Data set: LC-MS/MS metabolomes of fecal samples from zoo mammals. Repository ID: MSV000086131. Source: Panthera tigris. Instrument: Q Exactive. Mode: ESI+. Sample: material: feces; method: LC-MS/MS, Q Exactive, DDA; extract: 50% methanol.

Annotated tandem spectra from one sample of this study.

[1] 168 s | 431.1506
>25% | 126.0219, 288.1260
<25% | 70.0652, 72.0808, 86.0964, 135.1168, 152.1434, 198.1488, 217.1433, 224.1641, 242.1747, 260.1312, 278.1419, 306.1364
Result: Unassigned.

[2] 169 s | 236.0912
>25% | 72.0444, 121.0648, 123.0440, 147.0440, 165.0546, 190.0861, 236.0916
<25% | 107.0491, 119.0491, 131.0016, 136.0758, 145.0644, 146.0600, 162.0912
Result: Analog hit: a known compound | O=C(O)C(Cc1ccc(O)cc1)NCCCO | [M+H]+ | delta -4.0313 | -H4. Ion C12H14NO4+, neutral C12H13NO4. Most simply four fewer hydrogens (two more double bonds or rings), position undetermined. The scaffold is a hypothesis.
Fragment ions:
m/z 236.0916 precursor
m/z 190.0861 C11H12NO2+ loss of CH2O2
m/z 165.0546 C9H9O3+ loss of C3H5NO
m/z 147.0440 C9H7O2+ loss of C3H7NO2
m/z 146.0600 C9H8NO+ loss of C3H6O3
m/z 136.0758 C8H10NO+
m/z 123.0440 C7H7O2+
m/z 121.0648 C8H9O+
m/z 119.0491 C8H7O+
m/z 107.0491 C7H7O+
m/z 72.0444 C3H6NO+

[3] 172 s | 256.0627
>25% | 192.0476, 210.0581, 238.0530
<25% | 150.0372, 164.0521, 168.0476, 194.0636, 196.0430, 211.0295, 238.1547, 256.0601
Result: Likely formula C11H13NO4S ([M+H]+, ion C11H14NO4S+).
Fragment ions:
m/z 238.0530 C11H12NO3S+ loss of H2O
m/z 210.0581 C10H12NO2S+ loss of CH2O2
m/z 192.0476 C10H10NOS+ loss of CH2O2 + H2O
m/z 150.0372 C8H8NS+

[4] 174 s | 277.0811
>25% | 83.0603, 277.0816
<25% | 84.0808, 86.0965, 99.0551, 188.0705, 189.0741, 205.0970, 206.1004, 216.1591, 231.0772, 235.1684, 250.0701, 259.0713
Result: Tentative composition C13H13N2O5+.
Fragment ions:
m/z 277.0816 precursor
m/z 259.0713 C13H11N2O4+ loss of H2O
m/z 205.0970 C11H13N2O2+ loss of C2O3
m/z 188.0705 C11H10NO2+ loss of C2H3NO3
m/z 99.0551 C4H7N2O+
m/z 83.0603 C4H7N2+

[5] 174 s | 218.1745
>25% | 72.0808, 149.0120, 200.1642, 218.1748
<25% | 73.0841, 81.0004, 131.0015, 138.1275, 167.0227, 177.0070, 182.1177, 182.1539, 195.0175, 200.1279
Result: Likely formula C11H23NO3 ([M+H]+, ion C11H24NO3+).
Possible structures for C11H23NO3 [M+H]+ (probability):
9-(2-hydroxyethylamino)nonanoic acid, O=C(O)CCCCCCCCNCCO, p=0.51
8-(3-hydroxypropylamino)octanoic acid, O=C(O)CCCCCCCNCCCO, p=0.03
11-(hydroxyamino)undecanoic acid, O=C(O)CCCCCCCCCCNO, p=0.03
other, p=0.43
Fragment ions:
m/z 218.1748 precursor
m/z 200.1642 C11H22NO2+ loss of H2O
m/z 182.1539 C11H20NO+ loss of 2 H2O
m/z 138.1275 C9H16N+ loss of C2H8O3
m/z 72.0808 C4H10N+

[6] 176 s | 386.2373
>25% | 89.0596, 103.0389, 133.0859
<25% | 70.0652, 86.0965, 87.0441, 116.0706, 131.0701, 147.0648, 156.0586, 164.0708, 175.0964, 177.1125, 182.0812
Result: Composition C16H36NO9+; not identified further.
Fragment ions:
m/z 182.0812 C9H12NO3+
m/z 177.1125 C8H17O4+
m/z 175.0964 C8H15O4+
m/z 164.0708 C9H10NO2+
m/z 147.0648 C6H11O4+
m/z 133.0859 C6H13O3+
m/z 131.0701 C6H11O3+
m/z 103.0389 C4H7O3+
m/z 89.0596 C4H9O2+
m/z 87.0441 C4H7O2+

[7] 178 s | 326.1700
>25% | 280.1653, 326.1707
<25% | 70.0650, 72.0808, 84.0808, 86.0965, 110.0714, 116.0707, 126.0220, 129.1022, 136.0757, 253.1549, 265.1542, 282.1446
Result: Likely formula C15H23N3O5 ([M+H]+, ion C15H24N3O5+).
Fragment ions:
m/z 326.1707 precursor
m/z 282.1446 C13H20N3O4+ loss of C2H4O
m/z 280.1653 C14H22N3O3+ loss of CH2O2
m/z 265.1542 C14H21N2O3+ loss of CH3NO2
m/z 253.1549 C13H21N2O3+ loss of C2H3NO2
m/z 136.0757 C8H10NO+
m/z 129.1022 C6H13N2O+
m/z 116.0707 C5H10NO2+
m/z 110.0714 C5H8N3+
m/z 86.0965 C5H12N+
m/z 84.0808 C5H10N+
m/z 72.0808 C4H10N+
m/z 70.0650 C4H8N+

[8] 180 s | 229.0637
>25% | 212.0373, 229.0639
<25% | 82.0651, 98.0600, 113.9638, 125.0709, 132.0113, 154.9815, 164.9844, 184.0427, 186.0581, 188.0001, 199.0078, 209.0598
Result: Composition C9H13N2O3S+; not identified further. Class: Carboxylic acids and derivatives.
Fragment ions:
m/z 229.0639 precursor
m/z 212.0373 C9H10NO3S+ loss of NH3
m/z 186.0581 C8H12NO2S+ loss of HNCO
m/z 184.0427 C8H10NO2S+ loss of CH3NO
m/z 132.0113 C4H6NO2S+ loss of C5H7NO
m/z 125.0709 C6H9N2O+
m/z 98.0600 C5H8NO+
m/z 82.0651 C5H8N+

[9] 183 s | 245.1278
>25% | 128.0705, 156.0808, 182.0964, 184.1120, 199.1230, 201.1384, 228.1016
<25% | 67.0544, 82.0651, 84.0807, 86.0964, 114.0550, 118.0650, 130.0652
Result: Composition C14H17N2O2+; not identified further. Class: Carboxylic acids and derivatives.
Fragment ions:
m/z 228.1016 C14H14NO2+ loss of NH3
m/z 201.1384 C13H17N2+ loss of CO2
m/z 199.1230 C13H15N2+ loss of CH2O2
m/z 184.1120 C13H14N+ loss of CH3NO2
m/z 182.0964 C13H12N+ loss of CH5NO2
m/z 156.0808 C11H10N+ loss of C3H7NO2
m/z 130.0652 C9H8N+
m/z 128.0705 C6H10NO2+
m/z 118.0650 C8H8N+
m/z 114.0550 C5H8NO2+
m/z 86.0964 C5H12N+
m/z 84.0807 C5H10N+
m/z 82.0651 C5H8N+
m/z 67.0544 C5H7+

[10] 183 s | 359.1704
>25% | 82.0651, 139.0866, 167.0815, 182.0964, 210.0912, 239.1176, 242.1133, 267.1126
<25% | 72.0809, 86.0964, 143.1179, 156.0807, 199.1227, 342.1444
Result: Tentative composition C18H23N4O4+.
Fragment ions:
m/z 342.1444 C18H20N3O4+ loss of NH3
m/z 267.1126 C16H15N2O2+ loss of C2H8N2O2
m/z 242.1133 C10H16N3O4+
m/z 239.1176 C15H15N2O+
m/z 210.0912 C14H12NO+
m/z 199.1227 C13H15N2+
m/z 182.0964 C13H12N+
m/z 167.0815 C8H11N2O2+
m/z 156.0807 C11H10N+
m/z 143.1179 C7H15N2O+
m/z 139.0866 C7H11N2O+
m/z 86.0964 C5H12N+
m/z 82.0651 C5H8N+
m/z 72.0809 C4H10N+

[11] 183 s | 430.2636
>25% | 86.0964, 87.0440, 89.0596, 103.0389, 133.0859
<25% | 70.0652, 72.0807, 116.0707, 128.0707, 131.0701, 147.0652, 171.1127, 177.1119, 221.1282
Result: Composition C18H40NO10+; not identified further. Class: Carboxylic acids and derivatives.
Fragment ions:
m/z 177.1119 C8H17O4+
m/z 147.0652 C6H11O4+
m/z 133.0859 C6H13O3+
m/z 131.0701 C6H11O3+
m/z 103.0389 C4H7O3+
m/z 89.0596 C4H9O2+
m/z 87.0440 C4H7O2+

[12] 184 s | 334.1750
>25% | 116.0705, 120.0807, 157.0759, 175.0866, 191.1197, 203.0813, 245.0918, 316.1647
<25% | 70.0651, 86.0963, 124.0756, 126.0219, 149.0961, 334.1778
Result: Composition C17H24N3O4+; not identified further.
Fragment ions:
m/z 334.1778 precursor
m/z 316.1647 C17H22N3O3+ loss of H2O
m/z 245.0918 C13H13N2O3+ loss of C4H11NO
m/z 203.0813 C11H11N2O2+
m/z 175.0866 C10H11N2O+
m/z 157.0759 C10H9N2+
m/z 149.0961 C10H13O+
m/z 124.0756 C7H10NO+
m/z 120.0807 C8H10N+
m/z 116.0705 C5H10NO2+
m/z 86.0963 C5H12N+
m/z 70.0651 C4H8N+

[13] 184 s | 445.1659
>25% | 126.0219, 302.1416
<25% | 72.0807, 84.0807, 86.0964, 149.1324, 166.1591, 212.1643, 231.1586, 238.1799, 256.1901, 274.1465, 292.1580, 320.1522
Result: Likely formula C16H32N2O8S2 ([M+H]+, ion C16H33N2O8S2+). Class: Fatty Acyls.
Possible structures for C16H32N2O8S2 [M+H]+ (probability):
O=C(CCCCCCCCCCC(=O)NCCS(=O)(=O)O)NCCS(=O)(=O)O (in silico), p=0.20
other, p=0.80
Fragment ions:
m/z 320.1522 C14H26NO5S+
m/z 302.1416 C14H24NO4S+
m/z 274.1465 C13H24NO3S+
m/z 238.1799 C14H24NO2+
m/z 212.1643 C12H22NO2+
m/z 126.0219 C2H8NO3S+
m/z 86.0964 C5H12N+

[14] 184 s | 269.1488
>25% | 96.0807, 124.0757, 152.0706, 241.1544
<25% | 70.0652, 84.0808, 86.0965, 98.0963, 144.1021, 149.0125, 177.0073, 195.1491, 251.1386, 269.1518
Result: Tentative composition C13H21N2O4+. Another ion of the same compound would help confirm this.
Fragment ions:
m/z 269.1518 precursor
m/z 241.1544 C12H21N2O3+ loss of CO
m/z 152.0706 C8H10NO2+
m/z 124.0757 C7H10NO+
m/z 96.0807 C6H10N+

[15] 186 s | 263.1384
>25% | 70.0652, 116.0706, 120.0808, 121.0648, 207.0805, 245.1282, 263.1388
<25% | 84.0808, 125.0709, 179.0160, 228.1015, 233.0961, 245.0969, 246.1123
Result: Tentative composition C14H19N2O3+.
Fragment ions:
m/z 263.1388 precursor
m/z 246.1123 C14H16NO3+ loss of NH3
m/z 245.1282 C14H17N2O2+ loss of H2O
m/z 228.1015 C14H14NO2+ loss of H2O + NH3
m/z 125.0709 C6H9N2O+
m/z 121.0648 C8H9O+
m/z 120.0808 C8H10N+
m/z 116.0706 C5H10NO2+
m/z 84.0808 C5H10N+
m/z 70.0652 C4H8N+

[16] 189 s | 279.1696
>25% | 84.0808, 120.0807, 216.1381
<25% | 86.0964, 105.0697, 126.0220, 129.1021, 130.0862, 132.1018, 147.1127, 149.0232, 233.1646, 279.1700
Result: Likely formula C15H22N2O3 ([M+H]+, ion C15H23N2O3+). Class: Carboxylic acids and derivatives.
Fragment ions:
m/z 279.1700 precursor
m/z 216.1381 C14H18NO+ loss of CH5NO2
m/z 147.1127 C6H15N2O2+
m/z 132.1018 C6H14NO2+
m/z 130.0862 C6H12NO2+
m/z 120.0807 C8H10N+
m/z 86.0964 C5H12N+
m/z 84.0808 C5H10N+

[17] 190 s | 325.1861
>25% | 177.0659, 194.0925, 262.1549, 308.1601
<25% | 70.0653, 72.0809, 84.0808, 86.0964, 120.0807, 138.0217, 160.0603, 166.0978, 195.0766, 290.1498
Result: Composition C15H25N4O4+; not identified further. Class: Carboxylic acids and derivatives.
Fragment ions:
m/z 308.1601 C15H22N3O4+ loss of NH3
m/z 290.1498 C15H20N3O3+ loss of H2O + NH3
m/z 262.1549 C14H20N3O2+ loss of CH5NO2
m/z 195.0766 C9H11N2O3+
m/z 194.0925 C9H12N3O2+
m/z 177.0659 C9H9N2O2+
m/z 166.0978 C8H12N3O+
m/z 160.0603 C6H10NO4+
m/z 120.0807 C8H10N+
m/z 86.0964 C5H12N+
m/z 84.0808 C5H10N+
m/z 72.0809 C4H10N+
m/z 70.0653 C4H8N+

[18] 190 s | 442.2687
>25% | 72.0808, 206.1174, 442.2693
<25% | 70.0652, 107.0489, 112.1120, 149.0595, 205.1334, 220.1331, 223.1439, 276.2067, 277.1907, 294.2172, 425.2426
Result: Likely formula C25H35N3O4 ([M+H]+, ion C25H36N3O4+). Class: Phenols.
Possible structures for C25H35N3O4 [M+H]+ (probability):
NCCCCN(CCCNC(=O)CCc1ccc(O)cc1)C(=O)CCc1ccc(O)cc1 (in silico), p=0.17
O=C(CCc1ccc(O)cc1)NCCCCNCCCNC(=O)CCc1ccc(O)cc1 (in silico), p=0.03
other, p=0.80
Fragment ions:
m/z 442.2693 precursor
m/z 425.2426 C25H33N2O4+ loss of NH3
m/z 294.2172 C16H28N3O2+
m/z 277.1907 C16H25N2O2+
m/z 276.2067 C16H26N3O+
m/z 223.1439 C12H19N2O2+
m/z 220.1331 C13H18NO2+
m/z 206.1174 C12H16NO2+
m/z 205.1334 C12H17N2O+
m/z 72.0808 C4H10N+

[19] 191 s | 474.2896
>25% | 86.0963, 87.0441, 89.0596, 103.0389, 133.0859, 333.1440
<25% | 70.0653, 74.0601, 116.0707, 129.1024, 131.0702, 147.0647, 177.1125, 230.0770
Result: Composition C20H44NO11+; not identified further.
Fragment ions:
m/z 177.1125 C8H17O4+
m/z 147.0647 C6H11O4+
m/z 133.0859 C6H13O3+
m/z 131.0702 C6H11O3+
m/z 103.0389 C4H7O3+
m/z 89.0596 C4H9O2+
m/z 87.0441 C4H7O2+

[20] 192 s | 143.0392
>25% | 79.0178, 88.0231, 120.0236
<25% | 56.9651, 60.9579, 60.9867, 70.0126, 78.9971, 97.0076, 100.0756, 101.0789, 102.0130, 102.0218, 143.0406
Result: Not annotated.

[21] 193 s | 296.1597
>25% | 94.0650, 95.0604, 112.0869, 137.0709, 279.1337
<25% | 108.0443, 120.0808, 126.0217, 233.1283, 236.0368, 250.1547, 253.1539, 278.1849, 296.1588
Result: Likely formula C14H21N3O4 ([M+H]+, ion C14H22N3O4+). Class: Carboxylic acids and derivatives.
Fragment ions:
m/z 296.1588 precursor
m/z 279.1337 C14H19N2O4+ loss of NH3
m/z 253.1539 C13H21N2O3+ loss of HNCO
m/z 250.1547 C13H20N3O2+ loss of CH2O2
m/z 233.1283 C13H17N2O2+ loss of CH5NO2
m/z 137.0709 C7H9N2O+
m/z 120.0808 C8H10N+
m/z 112.0869 C5H10N3+
m/z 108.0443 C6H6NO+
m/z 95.0604 C5H7N2+
m/z 94.0650 C6H8N+

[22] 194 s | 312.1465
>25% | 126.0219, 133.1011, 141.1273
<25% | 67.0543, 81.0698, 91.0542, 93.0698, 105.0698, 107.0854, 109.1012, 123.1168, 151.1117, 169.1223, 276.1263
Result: Likely formula C12H25NO6S ([M+H]+, ion C12H26NO6S+). Class: Fatty Acyls.
Fragment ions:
m/z 276.1263 C12H22NO4S+ loss of 2 H2O
m/z 169.1223 C10H17O2+
m/z 151.1117 C10H15O+
m/z 141.1273 C9H17O+
m/z 133.1011 C10H13+
m/z 126.0219 C2H8NO3S+
m/z 123.1168 C9H15+
m/z 109.1012 C8H13+
m/z 107.0854 C8H11+
m/z 81.0698 C6H9+
m/z 67.0543 C5H7+

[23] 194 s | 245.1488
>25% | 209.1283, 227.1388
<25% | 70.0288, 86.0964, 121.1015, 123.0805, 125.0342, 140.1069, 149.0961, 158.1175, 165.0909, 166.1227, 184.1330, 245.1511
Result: Likely formula C11H20N2O4 ([M+H]+, ion C11H21N2O4+).
Fragment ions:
m/z 245.1511 precursor
m/z 227.1388 C11H19N2O3+ loss of H2O
m/z 209.1283 C11H17N2O2+ loss of 2 H2O
m/z 184.1330 C10H18NO2+ loss of CH3NO2
m/z 166.1227 C10H16NO+ loss of CH5NO3
m/z 165.0909 C10H13O2+ loss of CH8N2O2
m/z 158.1175 C8H16NO2+ loss of C3H5NO2
m/z 140.1069 C8H14NO+
m/z 86.0964 C5H12N+
m/z 70.0288 C3H4NO+

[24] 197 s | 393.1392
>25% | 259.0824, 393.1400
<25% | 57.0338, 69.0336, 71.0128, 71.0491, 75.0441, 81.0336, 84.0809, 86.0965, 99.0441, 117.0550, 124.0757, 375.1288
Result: Likely formula C17H20N4O7 ([M+H]+, ion C17H21N4O7+). Class: Pteridines and derivatives.
Possible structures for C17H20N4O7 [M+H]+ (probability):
Cc1cc2nc3c(=O)[nH]c(=O)nc-3n(CC(O)C(O)C(O)CO)c2cc1CO, p=0.19
Riboflavol, Cc1cc2nc3c(=O)n(O)c(=O)nc-3n(CC(O)C(O)C(O)CO)c2cc1C, p=0.16
Cc1cc2c(nc3c(=O)[nH]c(=O)nc-3n2CC(O)C(O)C(O)CO)c(O)c1C (in silico), p=0.09
Cc1cc2c(cc1C)[n+]([O-])c1c(=O)[nH]c(=O)nc-1n2CC(O)C(O)C(O)CO, p=0.05
Cc1cc2nc3c(=O)[nH]c(=O)nc-3n(CC(O)C(O)C(O)CO)c2c(O)c1C (in silico), p=0.04
other, p=0.47
Fragment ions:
m/z 393.1400 precursor
m/z 375.1288 C17H19N4O6+ loss of H2O
m/z 259.0824 C12H11N4O3+
m/z 99.0441 C5H7O2+
m/z 86.0965 C5H12N+
m/z 71.0491 C4H7O+
m/z 69.0336 C4H5O+
m/z 57.0338 C3H5O+

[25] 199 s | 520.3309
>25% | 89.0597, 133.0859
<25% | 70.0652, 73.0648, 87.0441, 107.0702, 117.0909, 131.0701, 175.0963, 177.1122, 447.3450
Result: undecaethylene glycol, C22H46O12, [M+NH4]+, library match (level 2). SMILES OCCOCCOCCOCCOCCOCCOCCOCCOCCOCCOCCO Regioisomers cannot be ruled out by MS2. (Organic oxygen compounds / Organooxygen compounds).
Fragment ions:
m/z 177.1122 C8H17O4+
m/z 175.0963 C8H15O4+
m/z 133.0859 C6H13O3+
m/z 131.0701 C6H11O3+
m/z 89.0597 C4H9O2+
m/z 87.0441 C4H7O2+
m/z 73.0648 C4H9O+

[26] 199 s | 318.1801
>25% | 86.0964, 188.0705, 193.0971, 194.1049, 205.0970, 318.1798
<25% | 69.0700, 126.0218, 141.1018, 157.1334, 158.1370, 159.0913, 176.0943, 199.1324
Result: Tentative composition C17H24N3O3+.
Fragment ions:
m/z 318.1798 precursor
m/z 205.0970 C11H13N2O2+
m/z 194.1049 C10H14N2O2+•
m/z 193.0971 C10H13N2O2+
m/z 188.0705 C11H10NO2+
m/z 86.0964 C5H12N+
m/z 69.0700 C5H9+

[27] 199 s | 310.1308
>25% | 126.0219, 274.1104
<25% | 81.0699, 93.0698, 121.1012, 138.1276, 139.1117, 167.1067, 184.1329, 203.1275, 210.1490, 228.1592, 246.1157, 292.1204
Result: Likely formula C12H23NO6S ([M+H]+, ion C12H24NO6S+). Class: Fatty Acyls.
Possible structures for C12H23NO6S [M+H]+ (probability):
O=C(O)CCCCCCCCC(=O)NCCS(=O)(=O)O (in silico), p=0.22
other, p=0.78
Fragment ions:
m/z 292.1204 C12H22NO5S+ loss of H2O
m/z 274.1104 C12H20NO4S+ loss of 2 H2O
m/z 246.1157 C11H20NO3S+ loss of CH2O2 + H2O
m/z 228.1592 C12H22NO3+ loss of H2O3S
m/z 203.1275 C10H19O4+
m/z 184.1329 C10H18NO2+
m/z 167.1067 C10H15O2+
m/z 139.1117 C9H15O+
m/z 126.0219 C2H8NO3S+
m/z 121.1012 C9H13+
m/z 81.0699 C6H9+

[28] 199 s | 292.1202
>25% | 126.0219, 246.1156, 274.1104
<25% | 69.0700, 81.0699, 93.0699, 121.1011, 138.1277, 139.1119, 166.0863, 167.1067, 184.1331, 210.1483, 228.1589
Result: Composition C12H22NO5S+; not identified further.
Fragment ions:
m/z 274.1104 C12H20NO4S+ loss of H2O
m/z 246.1156 C11H20NO3S+ loss of CH2O2
m/z 228.1589 C12H22NO3+ loss of O2S
m/z 210.1483 C12H20NO2+ loss of H2O3S
m/z 184.1331 C10H18NO2+
m/z 167.1067 C10H15O2+
m/z 166.0863 C9H12NO2+
m/z 139.1119 C9H15O+
m/z 138.1277 C9H16N+
m/z 126.0219 C2H8NO3S+
m/z 121.1011 C9H13+
m/z 93.0699 C7H9+
m/z 81.0699 C6H9+
m/z 69.0700 C5H9+

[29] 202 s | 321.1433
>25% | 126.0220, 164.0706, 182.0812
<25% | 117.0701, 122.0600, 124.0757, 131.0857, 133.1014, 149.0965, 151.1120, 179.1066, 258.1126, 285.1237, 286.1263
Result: Composition C16H21N2O5+; not identified further.
Fragment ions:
m/z 285.1237 C16H17N2O3+ loss of 2 H2O
m/z 258.1126 C15H16NO3+ loss of CH5NO2
m/z 182.0812 C9H12NO3+
m/z 179.1066 C11H15O2+
m/z 164.0706 C9H10NO2+
m/z 151.1120 C10H15O+
m/z 149.0965 C10H13O+
m/z 133.1014 C10H13+
m/z 131.0857 C10H11+
m/z 124.0757 C7H10NO+
m/z 122.0600 C7H8NO+
m/z 117.0701 C9H9+

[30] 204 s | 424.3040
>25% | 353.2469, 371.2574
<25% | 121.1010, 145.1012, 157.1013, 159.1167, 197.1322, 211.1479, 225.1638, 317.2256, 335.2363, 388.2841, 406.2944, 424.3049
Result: Composition C24H42NO5+; not identified further. Class: Steroids and steroid derivatives.
Possible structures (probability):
7-Ketodeoxycholic acid, CC(CCC(=O)O)C1CCC2C3C(=O)CC4CC(O)CCC4(C)C3CC(O)C12C as [M+NH4]+, p=0.30
CC(CCC(=O)O)C1CCC2C3C(CC(O)C12C)C1(C)CCC(O)CC1CC3(N)O as [M+H]+, p=0.11
CC(CCC(=O)O)C1CCC2C3C(O)CC4CC(N)(O)CCC4(C)C3CC(O)C12C as [M+H]+, p=0.09
CC(CCC(=O)O)C1CCC2C3C(O)CC4CC(O)C(N)CC4(C)C3CC(O)C12C as [M+H]+, p=0.07
other, p=0.43
Fragment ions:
m/z 424.3049 precursor
m/z 406.2944 C24H40NO4+ loss of H2O
m/z 388.2841 C24H38NO3+ loss of 2 H2O
m/z 371.2574 C24H35O3+ loss of 2 H2O + NH3
m/z 353.2469 C24H33O2+ loss of H9NO3
m/z 335.2363 C24H31O+ loss of H11NO4
m/z 225.1638 C17H21+
m/z 211.1479 C16H19+
m/z 197.1322 C15H17+
m/z 159.1167 C12H15+
m/z 157.1013 C12H13+
m/z 145.1012 C11H13+
m/z 121.1010 C9H13+

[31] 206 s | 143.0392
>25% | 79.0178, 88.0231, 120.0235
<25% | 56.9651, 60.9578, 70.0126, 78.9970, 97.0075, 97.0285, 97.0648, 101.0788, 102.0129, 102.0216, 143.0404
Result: No confident match or formula.

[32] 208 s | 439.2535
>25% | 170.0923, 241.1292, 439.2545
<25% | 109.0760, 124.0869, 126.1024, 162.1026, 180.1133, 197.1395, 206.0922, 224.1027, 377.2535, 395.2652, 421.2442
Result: Likely formula C21H34N4O6 ([M+H]+, ion C21H35N4O6+).
Fragment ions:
m/z 439.2545 precursor
m/z 421.2442 C21H33N4O5+ loss of H2O
m/z 395.2652 C20H35N4O4+ loss of CO2
m/z 377.2535 C20H33N4O3+ loss of CH2O3
m/z 241.1292 C10H17N4O3+
m/z 224.1027 C10H14N3O3+
m/z 206.0922 C10H12N3O2+
m/z 197.1395 C9H17N4O+
m/z 180.1133 C9H14N3O+
m/z 170.0923 C7H12N3O2+
m/z 162.1026 C9H12N3+
m/z 126.1024 C6H12N3+
m/z 124.0869 C6H10N3+
m/z 109.0760 C6H9N2+

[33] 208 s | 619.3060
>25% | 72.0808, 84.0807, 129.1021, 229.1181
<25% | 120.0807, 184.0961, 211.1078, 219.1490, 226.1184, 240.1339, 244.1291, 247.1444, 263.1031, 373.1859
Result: Likely formula C29H42N6O9 ([M+H]+, ion C29H43N6O9+).
Fragment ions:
m/z 247.1444 C14H19N2O2+
m/z 244.1291 C10H18N3O4+
m/z 229.1181 C10H17N2O4+
m/z 226.1184 C10H16N3O3+
m/z 219.1490 C13H19N2O+
m/z 211.1078 C10H15N2O3+
m/z 184.0961 C9H14NO3+
m/z 129.1021 C6H13N2O+
m/z 120.0807 C8H10N+
m/z 84.0807 C5H10N+
m/z 72.0808 C4H10N+
